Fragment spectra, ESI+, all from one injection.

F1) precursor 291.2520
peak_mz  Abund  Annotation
85.101  66  C6H13+
89.058  364
133.084  138
141.163  49  C10H21+
151.095  999  C6H15O4+
152.099  77
291.254  115  C16H35O4+ precursor
ID: Ion C16H35O4+, likely [M+H]+ of C16H34O4; structure open. Observed at 8.0 min.
Ranked candidates for C16H34O4 [M+H]+: 2-[2-(2-decoxyethoxy)ethoxy]ethanol, CCCCCCCCCCOCCOCCOCCO, p=30%; 2-[2-[2-(8-methylnonoxy)ethoxy]ethoxy]ethanol, CC(C)CCCCCCCOCCOCCOCCO, p=16%; 2-[2-[2-(7-methylnonoxy)ethoxy]ethoxy]ethanol, CCC(C)CCCCCCOCCOCCOCCO, p=6%; 2-[2-[2-(3-methylnonoxy)ethoxy]ethoxy]ethanol, CCCCCCC(C)CCOCCOCCOCCO, p=6%; not listed, p=42%

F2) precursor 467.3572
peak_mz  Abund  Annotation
85.099  94
89.058  375  C4H9O2+
99.116  27  C7H15+
117.089  26
133.084  486  C6H13O3+
141.162  93  C10H21+
177.111  240  C8H17O4+
178.113  28
185.189  101  C12H25O+
221.138  90  C10H21O5+
229.215  179  C14H29O2+
230.221  23
239.148  31
265.163  31  C12H25O6+
273.241  139  C16H33O3+
283.174  42  C12H27O7+
309.189  27  C14H29O7+
327.200  278  C14H31O8+
328.202  44
379.305  33
423.329  39  C22H47O7+
467.356  999  C24H51O8+ precursor
ID: Ion C24H51O8+, likely [M+H]+ of C24H50O8; structure open. Class: Organooxygen compounds. Observed at 8.0 min.
Ranked candidates for C24H50O8 [M+H]+: CCCCCCCCCCOCCOCCOCCOCCOCCOCCOCCO, p=30%; not listed, p=70%

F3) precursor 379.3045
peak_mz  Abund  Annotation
85.100  45  C6H13+
89.058  311  C4H9O2+
133.084  369  C6H13O3+
177.111  131  C8H17O4+
239.148  999  C10H23O6+
240.151  103
379.304  415  C20H43O6+ precursor
ID: Ion C20H43O6+, likely [M+H]+ of C20H42O6; structure open. Class: Organooxygen compounds. Observed at 8.0 min.
Ranked candidates for C20H42O6 [M+H]+: 2-[2-[2-[2-(2-decoxyethoxy)ethoxy]ethoxy]ethoxy]ethanol, CCCCCCCCCCOCCOCCOCCOCCOCCO, p=43%; CCCCCCCCC(C)OCCOCCOCCOCCOCCO, p=17%; CCCCCCC(C)CCOCCOCCOCCOCCOCCO, p=4%; not listed, p=36%

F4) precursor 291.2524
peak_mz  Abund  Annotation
85.100  163  C6H13+
89.058  683
107.069  45  C4H11O3+
133.084  281
141.161  58
151.095  999  C6H15O4+
152.098  51
291.252  425  C16H35O4+ precursor
ID: Ion C16H35O4+, likely [M+H]+ of C16H34O4; structure open. Class: Organooxygen compounds. Observed at 8.0 min.
Ranked candidates for C16H34O4 [M+H]+: 2-[2-(2-decoxyethoxy)ethoxy]ethanol, CCCCCCCCCCOCCOCCOCCO, p=30%; 2-[2-[2-(8-methylnonoxy)ethoxy]ethoxy]ethanol, CC(C)CCCCCCCOCCOCCOCCO, p=16%; 2-[2-[2-(7-methylnonoxy)ethoxy]ethoxy]ethanol, CCC(C)CCCCCCOCCOCCOCCO, p=6%; 2-[2-[2-(3-methylnonoxy)ethoxy]ethoxy]ethanol, CCCCCCC(C)CCOCCOCCOCCO, p=6%; not listed, p=42%

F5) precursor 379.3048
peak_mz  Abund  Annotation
85.100  82  C6H13+
89.058  403  C4H9O2+
133.085  422  C6H13O3+
134.088  28
141.162  58  C10H21+
151.095  42  C6H15O4+
177.111  165  C8H17O4+
185.188  69  C12H25O+
195.121  35  C8H19O5+
221.137  34  C10H21O5+
229.215  112  C14H29O2+
239.148  654  C10H23O6+
240.151  73
273.242  48  C16H33O3+
379.305  999  C20H43O6+ precursor
ID: Ion C20H43O6+, likely [M+H]+ of C20H42O6; structure open. Class: Organooxygen compounds. Observed at 8.0 min.
Ranked candidates for C20H42O6 [M+H]+: 2-[2-[2-[2-(2-decoxyethoxy)ethoxy]ethoxy]ethoxy]ethanol, CCCCCCCCCCOCCOCCOCCOCCOCCO, p=43%; CCCCCCCCC(C)OCCOCCOCCOCCOCCO, p=17%; CCCCCCC(C)CCOCCOCCOCCOCCOCCO, p=4%; not listed, p=36%

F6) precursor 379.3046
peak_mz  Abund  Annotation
85.099  106
89.058  458
90.061  19
99.115  27
133.084  405  C6H13O3+
134.088  25
141.162  59  C10H21+
151.095  38  C6H15O4+
177.111  166  C8H17O4+
185.189  76  C12H25O+
195.121  33  C8H19O5+
221.138  32  C10H21O5+
229.215  110  C14H29O2+
239.148  467  C10H23O6+
240.151  49
273.242  57
335.279  20
379.305  999  C20H43O6+ precursor
ID: Ion C20H43O6+, likely [M+H]+ of C20H42O6; structure open. Class: Organooxygen compounds. Observed at 8.1 min.
Ranked candidates for C20H42O6 [M+H]+: 2-[2-[2-[2-(2-decoxyethoxy)ethoxy]ethoxy]ethoxy]ethanol, CCCCCCCCCCOCCOCCOCCOCCOCCO, p=43%; CCCCCCCCC(C)OCCOCCOCCOCCOCCO, p=17%; CCCCCCC(C)CCOCCOCCOCCOCCOCCO, p=4%; not listed, p=36%

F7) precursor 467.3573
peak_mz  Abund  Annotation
85.099  132
89.058  650
133.084  647  C6H13O3+
141.162  128  C10H21+
177.111  344  C8H17O4+
185.189  64  C12H25O+
221.137  102  C10H21O5+
229.216  119
239.147  44  C10H23O6+
265.164  30
273.240  108  C16H33O3+
283.172  56  C12H27O7+
327.200  754  C14H31O8+
328.204  100
423.334  35
467.357  999  C24H51O8+ precursor
ID: Ion C24H51O8+, likely [M+H]+ of C24H50O8; structure open. Observed at 8.1 min.
Ranked candidates for C24H50O8 [M+H]+: CCCCCCCCCCOCCOCCOCCOCCOCCOCCOCCO, p=30%; not listed, p=70%

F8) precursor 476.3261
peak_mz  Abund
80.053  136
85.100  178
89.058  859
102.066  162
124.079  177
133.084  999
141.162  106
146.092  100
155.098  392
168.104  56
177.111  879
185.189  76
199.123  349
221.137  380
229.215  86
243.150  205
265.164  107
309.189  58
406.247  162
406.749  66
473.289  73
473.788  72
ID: No annotation. Observed at 8.2 min.

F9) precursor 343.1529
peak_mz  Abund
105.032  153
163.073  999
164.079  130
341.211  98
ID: Unknown. Observed at 8.3 min.

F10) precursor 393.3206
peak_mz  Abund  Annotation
85.099  95
89.058  264
97.099  20
99.116  48  C7H15+
113.131  27  C8H17+
133.084  436
151.097  35
155.178  97  C11H23+
177.111  152
195.123  41
199.204  45  C13H27O+
221.137  25
239.148  374  C10H23O6+
240.153  22
243.228  58
287.258  32
349.298  27
393.321  999  C21H45O6+ precursor
ID: Ion C21H45O6+, likely [M+H]+ of C21H44O6; structure open. Class: Organooxygen compounds. Observed at 8.4 min.
Ranked candidates for C21H44O6 [M+H]+: 2-[2-[2-[2-(2-undecoxyethoxy)ethoxy]ethoxy]ethoxy]ethanol, CCCCCCCCCCCOCCOCCOCCOCCOCCO, p=18%; CCCCCCCCCC(C)OCCOCCOCCOCCOCCO, p=12%; not listed, p=70%

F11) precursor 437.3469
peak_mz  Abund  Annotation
85.099  83
89.058  333  C4H9O2+
99.115  52  C7H15+
117.090  23  C6H13O2+
133.084  408  C6H13O3+
134.089  28
155.178  100  C11H23+
177.111  258  C8H17O4+
195.121  22  C8H19O5+
199.204  83  C13H27O+
221.138  60  C10H21O5+
239.148  39
243.231  128  C15H31O2+
244.234  19
265.161  29
283.174  369  C12H27O7+
284.179  46
287.256  85  C17H35O3+
349.291  21  C19H41O5+
393.322  19
437.346  999  C23H49O7+ precursor
ID: Ion C23H49O7+, likely [M+H]+ of C23H48O7; structure open. Class: Organooxygen compounds. Observed at 8.4 min.
Ranked candidates for C23H48O7 [M+H]+: CCCCCCCCCCCOCCOCCOCCOCCOCCOCCO, p=40%; not listed, p=60%

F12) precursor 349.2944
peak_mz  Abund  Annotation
85.100  48  C6H13+
89.058  207
133.084  185
177.111  68
195.122  999  C8H19O5+
196.125  97
349.295  277  C19H41O5+ precursor
ID: Ion C19H41O5+, likely [M+H]+ of C19H40O5; structure open. Class: Organooxygen compounds. Observed at 8.5 min.
Ranked candidates for C19H40O5 [M+H]+: 2-[2-[2-(2-undecoxyethoxy)ethoxy]ethoxy]ethanol, CCCCCCCCCCCOCCOCCOCCOCCO, p=7%; 2-[2-[2-(2-undecan-2-yloxyethoxy)ethoxy]ethoxy]ethanol, CCCCCCCCCC(C)OCCOCCOCCOCCO, p=6%; not listed, p=87%

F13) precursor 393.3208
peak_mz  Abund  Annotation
89.058  318
133.085  351
177.110  133
239.148  999  C10H23O6+
240.151  100
393.321  421  C21H45O6+ precursor
ID: Ion C21H45O6+, likely [M+H]+ of C21H44O6; structure open. Class: Organooxygen compounds. Observed at 8.5 min.
Ranked candidates for C21H44O6 [M+H]+: 2-[2-[2-[2-(2-undecoxyethoxy)ethoxy]ethoxy]ethoxy]ethanol, CCCCCCCCCCCOCCOCCOCCOCCOCCO, p=18%; CCCCCCCCCC(C)OCCOCCOCCOCCOCCO, p=12%; not listed, p=70%

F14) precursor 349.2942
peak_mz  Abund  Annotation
89.058  183
133.084  176
177.111  76
195.121  999  C8H19O5+
196.125  89
349.294  262  C19H41O5+ precursor
ID: Ion C19H41O5+, likely [M+H]+ of C19H40O5; structure open. Class: Organooxygen compounds. Observed at 8.5 min.
Ranked candidates for C19H40O5 [M+H]+: 2-[2-[2-(2-undecoxyethoxy)ethoxy]ethoxy]ethanol, CCCCCCCCCCCOCCOCCOCCOCCO, p=7%; 2-[2-[2-(2-undecan-2-yloxyethoxy)ethoxy]ethoxy]ethanol, CCCCCCCCCC(C)OCCOCCOCCOCCO, p=6%; not listed, p=87%

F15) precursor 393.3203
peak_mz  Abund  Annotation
85.100  40  C6H13+
89.058  309
133.084  285
155.177  41
177.110  115
195.120  42
239.148  999  C10H23O6+
240.152  88
393.320  356  C21H45O6+ precursor
ID: Ion C21H45O6+, likely [M+H]+ of C21H44O6; structure open. Class: Organooxygen compounds. Observed at 8.5 min.
Ranked candidates for C21H44O6 [M+H]+: 2-[2-[2-[2-(2-undecoxyethoxy)ethoxy]ethoxy]ethoxy]ethanol, CCCCCCCCCCCOCCOCCOCCOCCOCCO, p=18%; CCCCCCCCCC(C)OCCOCCOCCOCCOCCO, p=12%; not listed, p=70%

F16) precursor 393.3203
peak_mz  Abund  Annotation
85.100  40
89.058  256
133.084  326
151.095  40  C6H15O4+
155.178  42  C11H23+
177.111  121
239.148  999  C10H23O6+
240.151  98
393.321  341  C21H45O6+ precursor
ID: Ion C21H45O6+, likely [M+H]+ of C21H44O6; structure open. Class: Organooxygen compounds. Observed at 8.5 min.
Ranked candidates for C21H44O6 [M+H]+: 2-[2-[2-[2-(2-undecoxyethoxy)ethoxy]ethoxy]ethoxy]ethanol, CCCCCCCCCCCOCCOCCOCCOCCOCCO, p=18%; CCCCCCCCCC(C)OCCOCCOCCOCCOCCO, p=12%; not listed, p=70%

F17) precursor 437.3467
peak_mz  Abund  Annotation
85.100  52
89.058  395
133.085  410  C6H13O3+
155.178  68  C11H23+
177.111  232  C8H17O4+
195.121  43  C8H19O5+
221.137  45  C10H21O5+
239.148  55  C10H23O6+
283.174  999  C12H27O7+
284.178  99
437.347  464  C23H49O7+ precursor
ID: Ion C23H49O7+, likely [M+H]+ of C23H48O7; structure open. Class: Organooxygen compounds. Observed at 8.5 min.
Ranked candidates for C23H48O7 [M+H]+: CCCCCCCCCCCOCCOCCOCCOCCOCCOCCO, p=40%; not listed, p=60%

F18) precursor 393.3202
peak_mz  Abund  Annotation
85.099  78
89.058  585
99.115  44
133.084  509
151.095  51  C6H15O4+
155.179  61  C11H23+
177.110  174
195.121  43  C8H19O5+
239.148  999  C10H23O6+
240.151  101
393.321  855  C21H45O6+ precursor
ID: Ion C21H45O6+, likely [M+H]+ of C21H44O6; structure open. Class: Organooxygen compounds. Observed at 8.5 min.
Ranked candidates for C21H44O6 [M+H]+: 2-[2-[2-[2-(2-undecoxyethoxy)ethoxy]ethoxy]ethoxy]ethanol, CCCCCCCCCCCOCCOCCOCCOCCOCCO, p=18%; CCCCCCCCCC(C)OCCOCCOCCOCCOCCO, p=12%; not listed, p=70%

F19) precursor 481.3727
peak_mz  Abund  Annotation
85.099  56
89.058  542
133.084  602  C6H13O3+
155.177  122
177.110  320  C8H17O4+
221.137  133  C10H21O5+
239.148  62  C10H23O6+
283.174  79  C12H27O7+
287.258  78
327.200  999  C14H31O8+
328.204  104
434.258  95
435.261  63
478.320  466
479.324  412
481.372  727  C25H53O8+ precursor
ID: The ion is C25H53O8+. This ion alone may not settle the call. Observed at 8.5 min.

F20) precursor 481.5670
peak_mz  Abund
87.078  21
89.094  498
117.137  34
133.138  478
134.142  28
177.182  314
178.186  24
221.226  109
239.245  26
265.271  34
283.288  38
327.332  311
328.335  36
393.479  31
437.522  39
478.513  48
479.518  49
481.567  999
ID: Not annotated. Observed at 8.6 min.

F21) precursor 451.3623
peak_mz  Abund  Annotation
85.099  80
89.058  313
99.116  50  C7H15+
111.116  22  C8H15+
113.130  36
127.145  25
133.085  373
134.086  30
169.193  46  C12H25+
177.111  239
195.123  31
213.220  29  C14H29O+
221.138  53
239.147  44  C10H23O6+
257.247  69
283.174  465  C12H27O7+
284.176  43
301.272  45  C18H37O3+
407.341  27
437.349  224
438.352  32
451.362  999  C24H51O7+ precursor
ID: Ion C24H51O7+, likely [M+H]+ of C24H50O7; structure open. Class: Organooxygen compounds. Observed at 8.7 min.
Ranked candidates for C24H50O7 [M+H]+: Hexaethylene glycol monododecyl ether, CCCCCCCCCCCCOCCOCCOCCOCCOCCOCCO, p=46%; not listed, p=54%

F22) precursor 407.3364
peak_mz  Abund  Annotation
85.100  74  C6H13+
87.042  20
89.058  308
99.115  53  C7H15+
107.069  33
111.115  20  C8H15+
113.131  38  C8H17+
127.148  23
133.084  309
151.095  36  C6H15O4+
169.194  53  C12H25+
177.112  175
195.122  34
221.137  40
239.148  440  C10H23O6+
240.155  35
257.247  56
301.275  24
393.320  53
407.336  999  C22H47O6+ precursor
ID: [M+H]+ of Laureth-5 (C22H46O6); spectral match. CCCCCCCCCCCCOCCOCCOCCOCCOCCO The spectrum does not place double bonds or branches. Observed at 8.8 min.

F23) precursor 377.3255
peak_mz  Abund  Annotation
83.086  26  C6H11+
85.100  106  C6H13+
89.058  251
93.067  28
99.115  80
111.114  41
113.129  42
127.145  44
133.085  222
151.096  26  C6H15O4+
177.111  106
178.109  31
195.122  559  C8H19O5+
196.125  83
319.288  43
363.309  137  C20H43O5+
375.250  81
375.309  57
377.324  999  C21H45O5+ precursor
ID: Ion C21H45O5+, likely [M+H]+ of C21H44O5; structure open. Class: Organooxygen compounds. Observed at 8.8 min.
Ranked candidates for C21H44O5 [M+H]+: 2-[2-[2-(2-tridecoxyethoxy)ethoxy]ethoxy]ethanol, CCCCCCCCCCCCCOCCOCCOCCOCCO, p=43%; 2-[2-[2-[2-(11-methyldodecoxy)ethoxy]ethoxy]ethoxy]ethanol, CC(C)CCCCCCCCCCOCCOCCOCCOCCO, p=5%; not listed, p=52%

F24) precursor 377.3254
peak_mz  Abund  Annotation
85.100  102  C6H13+
89.058  111
99.115  48  C7H15+
113.131  76  C8H17+
127.147  36  C9H19+
133.084  118
177.111  83
195.121  589  C8H19O5+
196.126  49
363.309  39  C20H43O5+
375.310  36
377.325  999  C21H45O5+ precursor
ID: Ion C21H45O5+, likely [M+H]+ of C21H44O5; structure open. Class: Organooxygen compounds. Observed at 8.8 min.
Ranked candidates for C21H44O5 [M+H]+: 2-[2-[2-(2-tridecoxyethoxy)ethoxy]ethoxy]ethanol, CCCCCCCCCCCCCOCCOCCOCCOCCO, p=43%; 2-[2-[2-[2-(11-methyldodecoxy)ethoxy]ethoxy]ethoxy]ethanol, CC(C)CCCCCCCCCCOCCOCCOCCOCCO, p=5%; not listed, p=52%

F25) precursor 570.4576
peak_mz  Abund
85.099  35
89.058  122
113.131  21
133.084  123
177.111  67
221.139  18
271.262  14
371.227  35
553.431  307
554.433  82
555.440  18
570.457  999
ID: No confident match or formula. Observed at 8.9 min.

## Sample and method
Organism listed for the study: Sediment community
Instrument: maXis
This injection: method: maXis; extract: ethyl acetate; material: sediment extract
Title: Standards and Controls Relating to Belizean Sediment Metabolome Analysis
Repository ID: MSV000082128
